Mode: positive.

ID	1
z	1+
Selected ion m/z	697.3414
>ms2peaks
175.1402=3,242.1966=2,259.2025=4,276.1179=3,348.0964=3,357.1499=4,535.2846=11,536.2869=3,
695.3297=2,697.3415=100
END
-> Level 4: C38H43F2N8O3+. tR 5.5 min.
Fragment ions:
  m/z 242.1966 C11H24N5O+
  m/z 259.2025 C13H27N2O3+
  m/z 276.1179 C19H15FN+
  m/z 697.3415 precursor

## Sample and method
Species named by the depositors: Porites
Instrument: maXis
Method: maXis QTOF
Data set: Coral Interface Metabolomics
Keywords: Coral
Accession: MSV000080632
